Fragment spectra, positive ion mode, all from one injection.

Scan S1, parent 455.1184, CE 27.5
strong (>30%): 207.0652 [C11H11O4+] 175.0390 [C10H7O3+] 119.0494 [C8H7O+] 147.0441 [C9H7O2+]
medium (5-30%): 91.0548 [C7H7+] 129.0184 [C5H5O4+] 68.9979 [C3HO2+]
weak (<5%): 455.1182 [C20H23O12+ (precursor)] 61.0293 208.0683 291.0863 179.0704 69.0342 157.0396 109.0288 177.0546 87.0083 127.0393 167.0703 65.0393 69.8865 145.0284 132.0206 263.0910 81.0342 149.0235 315.0865 176.0433 249.0760 89.0391 164.0467
Call: Ion formula probably C20H23O12+.

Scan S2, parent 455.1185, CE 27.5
strong (>30%): 207.0652 [C11H11O4+] 175.0390 [C10H7O3+] 119.0494 [C8H7O+] 147.0440 [C9H7O2+]
medium (5-30%): 91.0548 [C7H7+] 68.9979 [C3HO2+]
weak (<5%): 129.0184 [C5H5O4+] 455.1190 [C20H23O12+ (precursor)] 61.0292 [C2H5O2+] 177.0547 208.0686 291.0865 157.0396 69.0342 179.0703 127.0390 145.0284 109.0288 167.0707 87.0083 81.0343 315.0860 132.0204 65.0393 249.0759 149.0233 176.0427 263.0912 105.0702 164.0470 245.0804 81.0705 85.0292 95.0498
Call: Ion formula probably C20H23O12+.

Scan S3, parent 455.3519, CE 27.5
strong (>30%): 207.1743 [C14H23O+] 455.3521 [C30H47O3+ (precursor)] 229.1587 [C16H21O+] 189.1638 [C14H21+] 437.3418 [C30H45O2+ (loss of H2O)] 233.1536 [C15H21O2+]
medium (5-30%): 247.1692 [C16H23O2+] 135.1169 [C10H15+] 119.0857 [C9H11+] 133.1013 [C10H13+] 107.0859 [C8H11+] 215.1430 [C15H19O+] 95.0860 [C7H11+] 147.1167 [C11H15+] 145.1011 [C11H13+] 81.0706 [C6H9+] 105.0702 [C8H9+] 93.0704 [C7H9+] 187.1117 [C13H15O+] 109.1015 [C8H13+] 121.1015 [C9H13+] 231.1742 [C16H23O+] 187.1478 [C14H19+] 125.0600 [C7H9O2+] 175.1118 [C12H15O+] 163.1483 [C12H19+] 173.0961 [C12H13O+] 79.0549 [C6H7+] 69.0706 [C5H9+] 67.0551 [C5H7+] 91.0549 [C7H7+]
weak (<5%): 283.2057 [C20H27O+] 159.1174 [C12H15+] 205.1583 [C14H21O+] 419.3310 [C30H43O+ (loss of 2 H2O)] 131.0858 [C10H11+]
Call: Ion formula C30H47O3+; adduct and structure open. Class: Prenol lipids.

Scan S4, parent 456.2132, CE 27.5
strong (>30%): 315.1339 [C17H19N2O4+]
medium (5-30%): 265.1182 [C13H17N2O4+] 456.2165 [C24H30N3O6+ (precursor)] 255.1130 [C15H15N2O2+] 192.1021 [C11H14NO2+] 164.1071 [C10H14NO+] 95.0862 [C7H11+]
weak (<5%): 297.1244 [C17H17N2O3+] 70.0661 148.0758 199.0867 225.1020 269.1283 168.0656 207.0651 67.0550 140.0708 143.0566 208.0695 316.1377 55.0187 91.0547 289.1186 147.0443 227.1181 69.0706 119.0493 175.0393 243.1135 69.0341 226.0865 93.0705 438.2035 85.0291 86.0973 174.0928
Call: Ion formula C24H30N3O6+; adduct and structure open.

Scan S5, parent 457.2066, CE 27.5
strong (>30%): 209.1536 [C13H21O2+] 133.1013 [C10H13+] 191.1431 [C13H19O+] 151.1118 [C10H15O+] 137.0961 [C9H13O+] 165.1276 [C11H17O+]
medium (5-30%): 107.0859 [C8H11+] 121.1015 [C9H13+] 69.0343 [C4H5O+] 85.0290 [C4H5O2+] 91.0546 [C7H7+] 105.0702 [C8H9+] 149.1325 [C11H17+] 81.0706 [C6H9+] 81.0343 [C5H5O+] 127.0389 [C6H7O3+] 109.0654 [C7H9O+] 109.0292 [C6H5O2+] 173.1323 [C13H17+] 123.0808 [C8H11O+] 93.0706 [C7H9+] 95.0858 [C7H11+] 149.0960 [C10H13O+] 97.0290 [C5H5O2+] 193.1589 [C13H21O+] 135.0803 [C9H11O+] 109.1014 [C8H13+] 79.0550 [C6H7+] 131.0855 [C10H11+] 119.0859 [C9H11+] 87.0081 [C3H3O3+] 67.0550 [C5H7+] 143.0562 207.0658 [C11H11O4+]
weak (<5%): 69.0706 [C5H9+] 55.0550 [C4H7+]
Call: Ion formula C22H33O10+; adduct and structure open. Class: Fatty Acyls.

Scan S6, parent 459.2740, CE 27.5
strong (>30%): 215.1431 [C15H19O+] 459.2740 [C27H39O6+ (precursor)] 441.2635 [C27H37O5+ (loss of H2O)] 55.0551 [C4H7+] 117.0702 [C9H9+] 79.0549 [C6H7+] 67.0551 [C5H7+] 97.1017 [C7H13+] 91.0548 [C7H7+] 131.0857 [C10H11+] 125.0963 [C8H13O+] 367.2267 [C24H31O3+ (loss of C3H8O3)] 105.0703 [C8H9+] 81.0706 [C6H9+] 227.1276 [C12H19O4+] 189.1122 [C9H17O4+] 129.0701 [C10H9+]
medium (5-30%): 83.0862 [C6H11+] 385.2372 [C24H33O4+ (loss of C3H6O2)] 107.0859 [C8H11+] 93.0705 [C7H9+] 197.1327 [C15H17+] 103.0546 [C8H7+] 187.1481 [C14H19+] 349.2162 [C24H29O2+] 155.0857 [C12H11+] 145.0649 [C10H9O+] 119.0858 [C9H11+] 143.0856 [C11H11+] 95.0861 [C7H11+] 109.1015 [C8H13+] 69.0707 [C5H9+] 169.1016 [C13H13+] 145.1015 [C11H13+] 141.0700 [C11H9+] 115.0546 [C9H7+]
Call: Ion formula C27H39O6+; adduct and structure open.

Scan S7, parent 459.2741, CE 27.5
strong (>30%): 215.1431 [C15H19O+] 459.2740 [C27H39O6+ (precursor)] 55.0551 [C4H7+] 117.0702 [C9H9+] 441.2637 [C27H37O5+ (loss of H2O)] 79.0549 [C6H7+] 97.1017 [C7H13+] 131.0856 [C10H11+] 125.0963 [C8H13O+] 67.0550 [C5H7+] 91.0548 [C7H7+] 81.0706 [C6H9+] 367.2268 [C24H31O3+ (loss of C3H8O3)] 227.1275 [C12H19O4+] 105.0702 [C8H9+] 189.1122 [C9H17O4+] 129.0701 [C10H9+]
medium (5-30%): 83.0862 [C6H11+] 385.2374 [C24H33O4+ (loss of C3H6O2)] 107.0859 [C8H11+] 93.0704 [C7H9+] 103.0547 [C8H7+] 187.1482 [C14H19+] 197.1326 [C15H17+] 69.0707 [C5H9+] 155.0854 [C12H11+] 349.2155 [C24H29O2+] 145.1013 [C11H13+] 119.0859 [C9H11+] 143.0856 [C11H11+] 95.0861 [C7H11+] 145.0649 [C10H9O+] 169.1012 [C13H13+] 141.0698 [C11H9+] 135.0804 [C9H11O+] 115.0547 [C9H7+]
Call: Ion formula C27H39O6+; adduct and structure open.

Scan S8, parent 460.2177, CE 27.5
strong (>30%): 113.0601 [C6H9O2+] 263.1279 [C15H19O4+] 138.0550 281.1382 [C15H21O5+]
medium (5-30%): 154.0865 [C8H12NO2+] 143.0565 136.0760 95.0496 [C6H7O+] 84.0814 121.0650 [C8H9O+] 245.1172 [C15H17O3+] 97.0290 [C5H5O2+] 149.0598 [C9H9O2+] 93.0706 [C7H9+] 69.0344 [C4H5O+] 86.0971 85.0293 [C4H5O2+] 70.0658 91.0548 [C7H7+] 177.0559 105.0701 [C8H9+] 177.0913 [C11H13O2+] 67.0550 [C5H7+] 72.0814 83.0497 [C5H7O+] 131.0855 [C10H11+] 290.1602 [C13H24NO6+] 111.0445 [C6H7O2+] 135.0806 [C9H11O+] 109.0650 [C7H9O+] 157.1010 [C12H13+] 81.0341 [C5H5O+] 127.0388 [C6H7O3+] 159.0803 [C11H11O+] 147.0802 [C10H11O+] 149.0963 [C10H13O+]
Call: Ion formula C21H34NO10+; adduct and structure open.

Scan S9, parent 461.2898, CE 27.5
strong (>30%): 91.0548 [C7H7+] 443.2799 [C27H39O5+ (loss of H2O)] 461.2896 [C27H41O6+ (precursor)] 131.0857 [C10H11+] 67.0551 [C5H7+] 79.0549 [C6H7+] 81.0706 [C6H9+] 351.2320 [C24H31O2+] 105.0703 [C8H9+] 369.2424 [C24H33O3+ (loss of C3H8O3)] 93.0705 [C7H9+] 129.0701 [C10H9+] 117.0702 [C9H9+] 143.0857 [C11H11+] 95.0861 [C7H11+] 55.0551 [C4H7+] 119.0858 [C9H11+] 155.0854 [C12H11+] 387.2525 [C24H35O4+ (loss of C3H6O2)] 107.0859 [C8H11+] 69.0706 [C5H9+] 169.1012 [C13H13+] 157.1013 [C12H13+]
medium (5-30%): 145.1011 [C11H13+] 141.0699 [C11H9+] 83.0862 [C6H11+] 333.2213 [C24H29O+] 109.1015 [C8H13+] 121.1013 [C9H13+] 95.0498 [C6H7O+] 145.0652 [C10H9O+] 159.1171 [C12H15+] 133.1012 [C10H13+] 181.1008 [C14H13+] 195.1175 [C15H15+] 171.1170 [C13H15+]
Call: Ion formula C27H41O6+; adduct and structure open.

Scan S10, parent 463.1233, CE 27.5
strong (>30%): 313.0706 [C17H13O6+] 343.0813 [C18H15O7+] 367.0811 [C20H15O7+ (loss of C2H8O4)]
medium (5-30%): 427.1029 [C22H19O9+ (loss of 2 H2O)] 397.0921 [C21H17O8+ (loss of CH6O3)] 409.0919 [C22H17O8+ (loss of 3 H2O)] 298.0474 [C16H10O6+•] 328.0577 [C17H12O7+•] 339.0864 [C19H15O6+] 353.1017 [C20H17O6+] 379.0813 [C21H15O7+ (loss of CH8O4)] 445.1128 [C22H21O10+ (loss of H2O)] 324.0630 [C18H12O6+•] 165.0184 [C8H5O4+] 296.0682 314.0768 391.0821 [C22H15O7+ (loss of H8O4)] 325.0702 [C18H13O6+] 300.0631 301.0710 [C16H13O6+ (*c1c(O)cc2oc(-c3ccc(O)c(OC)c3)cc(=O)c2c1O)] 338.0780 151.0390 [C8H7O3+] 463.1243 [C22H23O11+ (precursor)] 183.0291 [C8H7O5+] 282.0521 297.0749
weak (<5%): 310.0832 311.0911 [C18H15O5+] 310.0472 363.0855 [C21H15O6+] 270.0530 271.0603 327.0844 381.0973 [C21H17O7+ (loss of CH6O4)] 167.0341 [C8H7O4+] 364.0584
Call: [M+H]+ of Isoscoparin (C22H22O11); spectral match. COc1cc(-c2cc(=O)c3c(O)c(C4OC(CO)C(O)C(O)C4O)c(O)cc3o2)ccc1O.

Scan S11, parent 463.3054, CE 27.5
strong (>30%): 463.3041 [C27H43O6+ (precursor)] 445.2949 [C27H41O5+ (loss of H2O)] 67.0550 [C5H7+] 91.0548 [C7H7+] 105.0704 [C8H9+] 81.0705 [C6H9+] 93.0704 [C7H9+] 131.0858 [C10H11+] 389.2680 [C24H37O4+ (loss of C3H6O2)] 79.0549 [C6H7+] 95.0860 [C7H11+] 353.2470 [C24H33O2+] 371.2578 [C24H35O3+ (loss of C3H8O3)] 119.0858 [C9H11+] 117.0702 [C9H9+]
medium (5-30%): 145.1011 [C11H13+] 107.0859 [C8H11+] 133.1013 [C10H13+] 55.0551 [C4H7+] 121.1015 [C9H13+] 129.0698 [C10H9+] 69.0707 [C5H9+] 143.0855 [C11H11+] 343.2637 [C23H35O2+] 83.0861 [C6H11+] 169.1013 [C13H13+] 95.0495 [C6H7O+] 157.1012 [C12H13+] 335.2376 [C24H31O+] 155.0852 [C12H11+] 109.1015 [C8H13+] 141.0699 [C11H9+] 185.1326 [C14H17+] 159.1170 [C12H15+] 325.2523 [C23H33O+] 147.1168 [C11H15+]
Call: Ion formula C27H43O6+; adduct and structure open.

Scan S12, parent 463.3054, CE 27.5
strong (>30%): 81.0706 [C6H9+] 67.0551 [C5H7+] 463.3063 [C27H43O6+ (precursor)] 93.0705 [C7H9+] 79.0549 [C6H7+] 107.0860 [C8H11+] 91.0548 [C7H7+] 149.1325 [C11H17+]
medium (5-30%): 95.0861 [C7H11+] 69.0707 [C5H9+] 121.1015 [C9H13+] 105.0703 [C8H9+] 55.0552 [C4H7+] 131.0858 [C10H11+] 159.1169 [C12H15+] 195.1380 [C12H19O2+] 83.0862 [C6H11+] 445.2957 [C27H41O5+ (loss of H2O)] 117.0701 [C9H9+] 133.1013 [C10H13+] 119.0859 [C9H11+] 135.1170 [C10H15+] 95.0497 [C6H7O+] 97.0654 [C6H9O+] 371.2592 [C24H35O3+ (loss of C3H8O3)] 389.2684 [C24H37O4+ (loss of C3H6O2)] 57.0345 [C3H5O+] 111.0808 [C7H11O+] 177.1272 [C12H17O+] 353.2475 [C24H33O2+] 109.1014 [C8H13+] 83.0499 [C5H7O+] 145.1013 [C11H13+] 71.0499 [C4H7O+] 53.0395 [C4H5+] 129.0702 [C10H9+]
Call: Ion formula C27H43O6+; adduct and structure open.

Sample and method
Species named by the depositors: Wisteria sinensis
Acquired on: Q Exactive
Dataset: Reference metabolome of Wisteria sinensis, several tissues, redundant spectra removed
